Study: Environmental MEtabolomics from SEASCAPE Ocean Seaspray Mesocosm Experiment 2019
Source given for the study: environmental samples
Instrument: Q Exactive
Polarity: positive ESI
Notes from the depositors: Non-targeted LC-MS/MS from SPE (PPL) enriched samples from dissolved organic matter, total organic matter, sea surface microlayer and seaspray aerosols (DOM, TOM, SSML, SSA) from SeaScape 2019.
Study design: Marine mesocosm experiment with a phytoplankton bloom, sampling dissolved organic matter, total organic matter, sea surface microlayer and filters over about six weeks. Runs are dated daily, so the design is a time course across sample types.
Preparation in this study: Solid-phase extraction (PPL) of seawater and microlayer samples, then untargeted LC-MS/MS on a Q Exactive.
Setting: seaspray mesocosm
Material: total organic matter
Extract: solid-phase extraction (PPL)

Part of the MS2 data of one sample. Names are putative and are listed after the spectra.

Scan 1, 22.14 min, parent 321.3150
peak 69.0698 39 "C5H9+"
peak 81.0697 34 "C6H9+"
peak 83.0854 54 "C6H11+"
peak 95.0854 52 "C7H11+"
peak 97.1011 65 "C7H13+"
peak 109.1011 41 "C8H13+"
peak 111.1168 33 "C8H15+"
peak 135.1170 26 "C10H15+"
peak 303.3050 31 "C22H39+ loss of H2O"
peak 321.3151 100 "precursor"
Scan 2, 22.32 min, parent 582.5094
peak 81.0699 6 "C6H9+"
peak 83.0855 6 "C6H11+"
peak 90.0549 100 "C3H8NO2+"
peak 95.0854 8 "C7H11+"
peak 97.1010 7 "C7H13+"
peak 121.1013 9 "C9H13+"
peak 135.1172 8 "C10H15+"
peak 233.2268 7 "C17H29+"
peak 280.2644 10 "C18H34NO+"
peak 340.2846 12 "C20H38NO3+"
Scan 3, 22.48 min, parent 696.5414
peak 81.0696 4 "C6H9+"
peak 109.1017 3
peak 121.1011 4
peak 252.2325 9 "C16H30NO+"
peak 252.2690 11 "C17H34N+"
peak 264.2687 100 "C18H34N+"
peak 282.2798 8 "C18H36NO+"
peak 470.4854 10 "C34H62+•"
peak 486.4810 11 "C34H62O+•"
peak 498.4669 5 "C34H60NO+"
Scan 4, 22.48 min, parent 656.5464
peak 144.1019 15 "C7H14NO2+"
peak 162.1126 5 "C7H16NO3+"
peak 236.1493 100 "C10H22NO5+"
peak 400.3066 5 "C22H42NO5+"
peak 418.3169 10 "C22H44NO6+"
peak 428.3368 25 "C24H46NO5+"
peak 446.2970 5
peak 446.3476 76 "C24H48NO6+"
peak 456.3690 4 "C26H50NO5+"
peak 474.3789 28 "C26H52NO6+"
Scan 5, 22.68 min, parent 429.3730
peak 81.0696 16 "C6H9+"
peak 95.0855 21 "C7H11+"
peak 109.1012 17 "C8H13+"
peak 149.1324 12 "C11H17+"
peak 159.1164 13 "C12H15+"
peak 175.1117 24 "C12H15O+"
peak 347.1606 12
peak 393.3511 26 "C29H45+ loss of 2 H2O"
peak 411.3632 43 "C29H47O+ loss of H2O"
peak 429.3720 100 "precursor"
Scan 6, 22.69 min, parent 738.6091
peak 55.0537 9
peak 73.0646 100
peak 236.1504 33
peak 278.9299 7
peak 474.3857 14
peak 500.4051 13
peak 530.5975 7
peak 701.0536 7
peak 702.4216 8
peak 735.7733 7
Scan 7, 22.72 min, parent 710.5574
peak 95.0853 5 "C7H11+"
peak 236.1494 10 "C10H22NO5+"
peak 252.2689 11 "C17H34N+"
peak 264.2690 100 "C18H34N+"
peak 266.2484 8 "C17H32NO+"
peak 278.2846 19 "C19H36N+"
peak 282.2792 8 "C18H36NO+"
peak 484.4880 12 "C34H62N+"
peak 500.4832 12 "C34H62NO+"
peak 512.4849 6
Scan 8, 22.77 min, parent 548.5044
peak 81.0697 8 "C6H9+"
peak 95.0852 9 "C7H11+"
peak 121.1009 5 "C9H13+"
peak 252.2687 9 "C17H34N+"
peak 264.2687 100 "C18H34N+"
peak 266.2495 8
peak 278.2849 11 "C19H36N+"
peak 282.2793 18 "C18H36NO+"
peak 484.4859 9
peak 500.4932 5
Scan 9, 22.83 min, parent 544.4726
peak 81.0697 76 "C6H9+"
peak 95.0854 68 "C7H11+"
peak 105.0699 35 "C8H9+"
peak 109.1011 36 "C8H13+"
peak 133.1011 34 "C10H13+"
peak 145.1013 47 "C11H13+"
peak 159.1170 36 "C12H15+"
peak 252.2324 92 "C16H30NO+"
peak 257.2266 100 "C19H29+"
peak 274.2531 54 "C19H32N+"
Scan 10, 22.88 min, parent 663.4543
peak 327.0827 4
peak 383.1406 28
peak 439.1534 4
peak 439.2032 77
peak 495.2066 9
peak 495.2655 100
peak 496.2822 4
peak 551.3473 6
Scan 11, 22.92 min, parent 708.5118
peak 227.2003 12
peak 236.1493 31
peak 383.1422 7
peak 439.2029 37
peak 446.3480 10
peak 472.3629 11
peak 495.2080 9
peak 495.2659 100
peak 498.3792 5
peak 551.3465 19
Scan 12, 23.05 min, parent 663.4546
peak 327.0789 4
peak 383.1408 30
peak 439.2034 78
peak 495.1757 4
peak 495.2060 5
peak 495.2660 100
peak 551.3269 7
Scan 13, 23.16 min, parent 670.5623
peak 95.0854 3
peak 144.1024 14 "C7H14NO2+"
peak 236.1494 100 "C10H22NO5+"
peak 297.0468 3
peak 428.3383 16 "C24H46NO5+"
peak 432.3371 3
peak 442.3523 15 "C25H48NO5+"
peak 446.3479 60 "C24H48NO6+"
peak 460.3640 42 "C25H50NO6+"
peak 474.3876 6
Scan 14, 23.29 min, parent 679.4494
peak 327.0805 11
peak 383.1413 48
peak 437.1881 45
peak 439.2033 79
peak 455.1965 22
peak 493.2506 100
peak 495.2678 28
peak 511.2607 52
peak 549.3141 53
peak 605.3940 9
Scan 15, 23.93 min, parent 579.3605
peak 57.0699 3
peak 71.0855 12 "C5H11+"
peak 85.1013 8 "C6H13+"
peak 327.0460 3
peak 327.0787 100 "C18H16O4P+"
peak 453.2211 13
Scan 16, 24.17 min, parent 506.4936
peak 252.2690 12 "C17H34N+"
peak 264.2690 100 "C18H34N+"
peak 265.2724 11
peak 282.2797 14 "C18H36NO+"
Scan 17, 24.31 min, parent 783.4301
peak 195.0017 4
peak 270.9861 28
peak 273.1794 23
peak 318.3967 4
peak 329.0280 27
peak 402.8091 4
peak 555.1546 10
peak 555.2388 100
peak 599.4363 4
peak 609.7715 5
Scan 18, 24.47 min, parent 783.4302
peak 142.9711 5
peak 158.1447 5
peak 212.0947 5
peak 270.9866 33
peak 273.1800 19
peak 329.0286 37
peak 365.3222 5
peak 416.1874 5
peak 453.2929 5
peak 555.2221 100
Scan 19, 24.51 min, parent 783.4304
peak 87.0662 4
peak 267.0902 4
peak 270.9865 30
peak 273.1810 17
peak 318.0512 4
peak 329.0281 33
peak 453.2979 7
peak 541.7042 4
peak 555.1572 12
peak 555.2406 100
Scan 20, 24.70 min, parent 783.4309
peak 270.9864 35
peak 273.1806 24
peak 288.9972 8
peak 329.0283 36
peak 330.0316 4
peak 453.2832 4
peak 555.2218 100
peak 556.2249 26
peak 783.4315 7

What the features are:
1 (321.3150): The ion is C22H41O+.
2 (582.5094): The ion is C35H68NO5+. Likely class: Carboxylic acids and derivatives.
3 (696.5414): [M+H]+ of HexCer 18:1;O2/16:2, C40H73NO8 (rule-based lipid annotation). Double-bond positions are not determined.
4 (656.5464): Fragments are those of a DGTS or DGTA betaine lipid. Mass fits DGTS 28:0, C38H73NO7, as [M+H]+.
5 (429.3730): The ion is C29H49O2+.
6 (738.6091): Not annotated.
7 (710.5574): Level 3: HexCer 18:1;O2/17:2 | C41H75NO8 | [M+H]+. Double-bond positions are not determined.
8 (548.5044): Head-group and chain ions give ceramide: Cer 18:1;O2/17:2, C35H65NO3, [M+H]+.
9 (544.4726): The ion is C35H62NO3+.
10 (663.4543): Unknown.
11 (708.5118): No confident match or formula.
12 (663.4546): No confident match or formula.
13 (670.5623): Level 3: DGTS 29:0 | C39H75NO7 | [M+H]+.
14 (679.4494): No confident match or formula.
15 (579.3605): Ion C36H52O4P+, likely [M+H]+ of C36H51O4P; structure open. Likely class: Organic phosphoric acids and derivatives.
Ranked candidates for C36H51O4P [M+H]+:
  bis(4-nonylphenyl) phenyl phosphate, CCCCCCCCCc1ccc(OP(=O)(Oc2ccccc2)Oc2ccc(CCCCCCCCC)cc2)cc1 0.05
  bis(2-nonylphenyl) phenyl phosphate, CCCCCCCCCc1ccccc1OP(=O)(Oc1ccccc1)Oc1ccccc1CCCCCCCCC 0.05
  something else 0.90
16 (506.4936): ceramide; Cer 18:1;O2/15:0; C33H65NO3; [M+H-H2O]+.
17 (783.4301): No annotation.
18 (783.4302): Not annotated.
19 (783.4304): No annotation.
20 (783.4309): Unknown.
